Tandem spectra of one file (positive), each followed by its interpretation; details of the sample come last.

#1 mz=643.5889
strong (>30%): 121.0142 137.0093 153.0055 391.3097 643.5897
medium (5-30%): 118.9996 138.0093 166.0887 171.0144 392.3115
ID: No annotation. Eluted at 387 s.

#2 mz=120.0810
strong (>30%): 120.0819
medium (5-30%): 91.0543 [C7H7+ (loss of CH3N)] 93.0728 103.0547 [C8H7+ (loss of NH3)] 105.0550 118.0763
ID: Composition C8H10N+; not identified further. May be an in-source fragment. Eluted at 590 s.

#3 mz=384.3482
strong (>30%): 338.3426 [C22H44NO+ (loss of CH2O2)]
medium (5-30%): 83.0841 97.1006 [C7H13+] 100.0751 [C5H10NO+] 143.0924 240.2353 303.2994 304.3156 321.3127 339.3486
ID: Composition C23H46NO3+; not identified further. Eluted at 417 s.

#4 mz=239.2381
strong (>30%): 95.0852 [C7H11+] 97.1017 [C7H13+] 109.1019 [C8H13+]
medium (5-30%): 81.0692 [C6H9+] 83.0822 84.0897 85.1020 [C6H13+] 123.1167 [C9H15+] 151.1530 180.1861
ID: Composition C16H31O+; not identified further. Likely class: Fatty Acyls. Eluted at 403 s.

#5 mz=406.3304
strong (>30%): 360.3226 [C22H43NNaO+ (loss of CH2O2)] 406.3305 [C23H45NNaO3+ (precursor)]
medium (5-30%): 123.0946 159.1227 217.1254 305.2628 361.3288 404.2270
weak (<5%): 300.1958 373.2826
ID: Composition C23H45NNaO3+; not identified further. This ion alone may not settle the call. Eluted at 417 s.

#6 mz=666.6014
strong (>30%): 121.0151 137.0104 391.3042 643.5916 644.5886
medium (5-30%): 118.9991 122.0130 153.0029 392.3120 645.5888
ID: No confident match or formula. Eluted at 439 s.

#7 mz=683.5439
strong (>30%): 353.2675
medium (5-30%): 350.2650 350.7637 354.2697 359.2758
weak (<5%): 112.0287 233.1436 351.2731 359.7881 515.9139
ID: Composition C38H76NaO8+; not identified further. Eluted at 373 s.

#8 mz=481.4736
strong (>30%): 226.2181 [C14H28NO+] 243.2436 [C14H31N2O+] 281.2964 [C18H37N2+] 282.2805 [C18H36NO+] 299.3074 [C18H39N2O+] 481.4737 [C30H61N2O2+ (precursor)]
medium (5-30%): 198.1861 [C12H24NO+] 215.2121 [C12H27N2O+] 225.2313 310.3123 [C20H40NO+]
ID: Ion C30H61N2O2+, likely [M+H]+ of C30H60N2O2; structure open. Eluted at 518 s.
Structure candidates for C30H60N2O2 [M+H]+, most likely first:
CCCCCCCCCCCCCCCC(=O)NCCNC(=O)CCCCCCCCCCC (in silico) (0.18)
something else (0.82)

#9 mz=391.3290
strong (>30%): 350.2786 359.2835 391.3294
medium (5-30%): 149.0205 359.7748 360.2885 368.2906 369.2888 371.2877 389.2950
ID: Unknown. Eluted at 392 s.

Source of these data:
Study organism: Homo sapiens
Mass spectrometer: maXis
Method: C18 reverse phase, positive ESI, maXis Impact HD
Extract: SPE, 100% methanol elution
Strain: Lactobacillus crispatus EX533959VC07
Material: culture supernatant
Setting: aerobic
Medium: brain heart infusion broth
Project: HMP cultures full set
Tags: bacteria, cultures, gut
